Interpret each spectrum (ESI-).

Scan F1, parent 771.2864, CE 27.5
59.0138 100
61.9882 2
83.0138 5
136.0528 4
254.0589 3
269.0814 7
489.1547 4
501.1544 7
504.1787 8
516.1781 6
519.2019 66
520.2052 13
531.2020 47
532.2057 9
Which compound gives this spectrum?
Not annotated.

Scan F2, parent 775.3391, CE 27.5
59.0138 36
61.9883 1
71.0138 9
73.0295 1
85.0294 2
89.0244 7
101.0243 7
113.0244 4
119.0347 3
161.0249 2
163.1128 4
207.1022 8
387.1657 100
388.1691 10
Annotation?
Fragment formulas: 387.1657 C18H27O9-, 207.1022 C12H15O3-, 71.0138 C3H3O2-, 59.0138 C2H3O2-. The ion is C36H55O18-. (p = 0.95).

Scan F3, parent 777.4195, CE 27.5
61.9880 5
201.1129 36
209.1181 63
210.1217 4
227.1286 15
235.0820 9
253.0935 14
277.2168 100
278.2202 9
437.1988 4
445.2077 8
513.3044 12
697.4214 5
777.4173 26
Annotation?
Unknown.

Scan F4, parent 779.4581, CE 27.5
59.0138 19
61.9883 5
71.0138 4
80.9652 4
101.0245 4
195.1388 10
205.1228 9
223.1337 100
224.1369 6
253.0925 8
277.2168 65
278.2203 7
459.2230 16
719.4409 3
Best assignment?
Not annotated.

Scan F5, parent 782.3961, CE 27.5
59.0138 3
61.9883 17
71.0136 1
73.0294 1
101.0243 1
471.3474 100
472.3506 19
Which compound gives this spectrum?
Not annotated.

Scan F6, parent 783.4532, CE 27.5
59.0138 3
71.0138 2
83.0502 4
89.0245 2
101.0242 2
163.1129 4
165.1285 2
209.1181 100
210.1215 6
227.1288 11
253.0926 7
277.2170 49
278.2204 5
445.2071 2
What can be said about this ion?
No confident match or formula.

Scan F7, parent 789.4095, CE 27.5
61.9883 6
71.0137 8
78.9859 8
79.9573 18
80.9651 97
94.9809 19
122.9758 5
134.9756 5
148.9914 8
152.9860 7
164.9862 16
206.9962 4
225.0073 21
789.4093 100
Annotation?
Not annotated.

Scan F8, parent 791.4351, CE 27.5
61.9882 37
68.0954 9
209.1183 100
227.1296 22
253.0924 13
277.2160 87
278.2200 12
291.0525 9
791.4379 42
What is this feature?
Not annotated.

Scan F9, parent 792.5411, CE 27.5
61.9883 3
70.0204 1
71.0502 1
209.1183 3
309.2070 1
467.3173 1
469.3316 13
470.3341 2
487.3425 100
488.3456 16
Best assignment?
No confident match or formula.

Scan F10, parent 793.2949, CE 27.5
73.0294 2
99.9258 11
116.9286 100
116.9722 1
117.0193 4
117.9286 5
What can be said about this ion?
Unassigned.

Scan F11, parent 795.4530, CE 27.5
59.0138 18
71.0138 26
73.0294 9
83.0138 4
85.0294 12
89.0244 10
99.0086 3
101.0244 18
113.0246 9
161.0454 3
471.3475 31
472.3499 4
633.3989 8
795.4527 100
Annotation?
Ion C42H67O14-, likely [M-H]- of C42H68O14; structure open. (p = 0.97).

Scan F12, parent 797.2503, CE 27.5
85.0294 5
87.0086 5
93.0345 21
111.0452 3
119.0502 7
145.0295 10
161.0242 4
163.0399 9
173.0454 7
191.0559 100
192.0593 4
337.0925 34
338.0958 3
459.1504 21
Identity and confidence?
Not annotated.

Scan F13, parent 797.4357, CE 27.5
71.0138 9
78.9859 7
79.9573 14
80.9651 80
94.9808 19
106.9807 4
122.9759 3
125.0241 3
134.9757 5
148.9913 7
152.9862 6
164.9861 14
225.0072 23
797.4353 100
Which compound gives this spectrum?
No confident match or formula.

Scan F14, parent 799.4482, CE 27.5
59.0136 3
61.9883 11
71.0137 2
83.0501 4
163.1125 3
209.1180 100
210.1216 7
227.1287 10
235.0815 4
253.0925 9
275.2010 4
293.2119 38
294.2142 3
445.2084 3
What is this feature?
No confident match or formula.

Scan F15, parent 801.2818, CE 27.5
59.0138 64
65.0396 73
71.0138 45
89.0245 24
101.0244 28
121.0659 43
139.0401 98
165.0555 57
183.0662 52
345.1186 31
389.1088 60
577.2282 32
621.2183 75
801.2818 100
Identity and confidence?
Assigned ions: 621.2183 C30H37O14-, 139.0401 C7H7O3-. Ion C36H49O20-, likely [M-H]- of C36H50O20; structure open. (p = 0.99).

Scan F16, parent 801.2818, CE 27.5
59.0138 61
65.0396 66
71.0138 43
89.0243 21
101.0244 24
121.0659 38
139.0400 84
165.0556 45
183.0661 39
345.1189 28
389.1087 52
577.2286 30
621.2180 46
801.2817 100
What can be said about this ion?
Ion C36H49O20-, likely [M-H]- of C36H50O20; structure open. (p = 0.99).

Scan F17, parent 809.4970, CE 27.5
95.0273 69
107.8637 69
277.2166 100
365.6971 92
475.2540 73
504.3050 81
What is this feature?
Not annotated.

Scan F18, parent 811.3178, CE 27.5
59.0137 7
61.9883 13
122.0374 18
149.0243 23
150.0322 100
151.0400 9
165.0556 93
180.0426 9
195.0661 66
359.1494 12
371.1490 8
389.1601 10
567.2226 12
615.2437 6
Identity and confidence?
Peaks explained: 195.0661 C10H11O4-, 165.0556 C9H9O3-, 151.0400 C8H7O3-, 149.0243 C8H5O3-. The ion is C42H51O16-. (p = 0.96).

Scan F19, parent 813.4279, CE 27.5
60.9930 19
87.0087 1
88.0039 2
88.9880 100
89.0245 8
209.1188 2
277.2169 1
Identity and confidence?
No confident match or formula.

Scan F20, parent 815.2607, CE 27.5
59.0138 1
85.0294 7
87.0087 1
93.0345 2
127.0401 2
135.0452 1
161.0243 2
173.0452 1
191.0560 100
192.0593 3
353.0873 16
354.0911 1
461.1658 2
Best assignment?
No annotation.

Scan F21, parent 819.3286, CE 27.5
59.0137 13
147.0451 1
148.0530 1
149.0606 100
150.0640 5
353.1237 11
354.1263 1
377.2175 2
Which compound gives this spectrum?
Unassigned.

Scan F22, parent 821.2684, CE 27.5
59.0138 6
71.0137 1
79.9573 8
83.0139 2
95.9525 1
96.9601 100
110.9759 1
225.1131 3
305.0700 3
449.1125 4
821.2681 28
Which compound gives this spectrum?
No confident match or formula.

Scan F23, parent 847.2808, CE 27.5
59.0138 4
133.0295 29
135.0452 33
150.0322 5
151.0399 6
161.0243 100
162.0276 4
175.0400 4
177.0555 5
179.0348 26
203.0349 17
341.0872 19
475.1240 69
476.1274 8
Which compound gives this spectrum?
No confident match or formula.

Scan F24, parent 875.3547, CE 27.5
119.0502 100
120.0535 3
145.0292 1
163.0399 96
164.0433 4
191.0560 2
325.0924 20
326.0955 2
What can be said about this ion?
No annotation.

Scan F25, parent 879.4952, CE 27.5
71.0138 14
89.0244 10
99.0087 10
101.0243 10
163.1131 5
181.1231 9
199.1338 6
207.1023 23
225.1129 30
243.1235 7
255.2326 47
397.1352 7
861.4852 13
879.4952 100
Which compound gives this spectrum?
Peaks explained: 255.2326 C16H31O2-, 225.1129 C12H17O4-. Ion C43H75O18-, likely [M-H]- of C43H76O18; structure open. (p = 0.90).

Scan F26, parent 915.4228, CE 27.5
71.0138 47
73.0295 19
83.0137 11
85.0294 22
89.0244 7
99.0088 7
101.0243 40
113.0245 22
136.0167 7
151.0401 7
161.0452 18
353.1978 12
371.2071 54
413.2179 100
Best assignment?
The ion is C44H67O20-. (p = 0.92).

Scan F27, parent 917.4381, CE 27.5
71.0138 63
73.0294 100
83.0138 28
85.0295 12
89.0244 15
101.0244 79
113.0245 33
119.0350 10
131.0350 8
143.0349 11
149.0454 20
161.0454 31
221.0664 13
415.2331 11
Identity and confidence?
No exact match. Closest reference: a known compound, COC1C(O)C(OC2CCC3(C)C(CCC45CCC6C7(COC(=O)C7)OC4(O)C6(C)CCC35)C2)OC(C)C1OC1OC(CO)C(OC2OC(CO)C(O)C(O)C2O)C(O)C1O ([M-H]- 873.4126), shifted by +44.0262 (+C2H4O). So [M-H]- of C44H70O20. Treat the relationship as a lead only.

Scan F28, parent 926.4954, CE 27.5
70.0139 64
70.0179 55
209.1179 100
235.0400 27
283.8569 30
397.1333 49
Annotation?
Unknown.

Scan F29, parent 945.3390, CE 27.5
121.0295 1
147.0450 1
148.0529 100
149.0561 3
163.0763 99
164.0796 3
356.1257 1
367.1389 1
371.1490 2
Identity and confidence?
No annotation.

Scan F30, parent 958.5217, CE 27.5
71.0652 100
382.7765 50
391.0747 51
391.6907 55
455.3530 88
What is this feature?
Not annotated.

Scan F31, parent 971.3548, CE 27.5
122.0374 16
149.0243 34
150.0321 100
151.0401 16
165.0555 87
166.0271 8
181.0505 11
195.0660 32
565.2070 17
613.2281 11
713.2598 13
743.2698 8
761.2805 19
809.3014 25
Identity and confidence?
Ion C48H59O21-, likely [M-H]- of C48H60O21; structure open. Likely class: Lignan glycosides. (p = 0.98).

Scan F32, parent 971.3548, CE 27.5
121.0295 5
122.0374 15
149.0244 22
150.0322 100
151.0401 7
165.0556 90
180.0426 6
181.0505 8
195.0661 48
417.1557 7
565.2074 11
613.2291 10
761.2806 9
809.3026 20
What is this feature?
Main product ions: 809.3026 C42H49O16-, 195.0661 C10H11O4-, 165.0556 C9H9O3-, 149.0244 C8H5O3-. Ion C48H59O21-, likely [M-H]- of C48H60O21; structure open. Likely class: Lignan glycosides. (p = 0.98).

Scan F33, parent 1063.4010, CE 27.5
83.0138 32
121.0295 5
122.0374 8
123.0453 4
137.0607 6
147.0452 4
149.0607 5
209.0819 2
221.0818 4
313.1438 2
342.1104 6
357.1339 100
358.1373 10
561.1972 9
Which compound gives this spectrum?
No confident match or formula.

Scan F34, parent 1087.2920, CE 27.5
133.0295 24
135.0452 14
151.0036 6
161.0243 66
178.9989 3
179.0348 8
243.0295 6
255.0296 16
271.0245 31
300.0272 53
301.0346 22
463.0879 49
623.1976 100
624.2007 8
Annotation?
No annotation.

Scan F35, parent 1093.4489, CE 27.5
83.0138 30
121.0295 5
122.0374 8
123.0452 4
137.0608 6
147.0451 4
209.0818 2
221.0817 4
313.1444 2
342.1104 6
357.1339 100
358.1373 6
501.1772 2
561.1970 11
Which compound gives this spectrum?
Unassigned.

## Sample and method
Species named by the depositors: Forsythia viridissima
Mass spectrometer: Q Exactive
Study: Reference metabolome of Forsythia viridissima, several tissues, redundant spectra removed
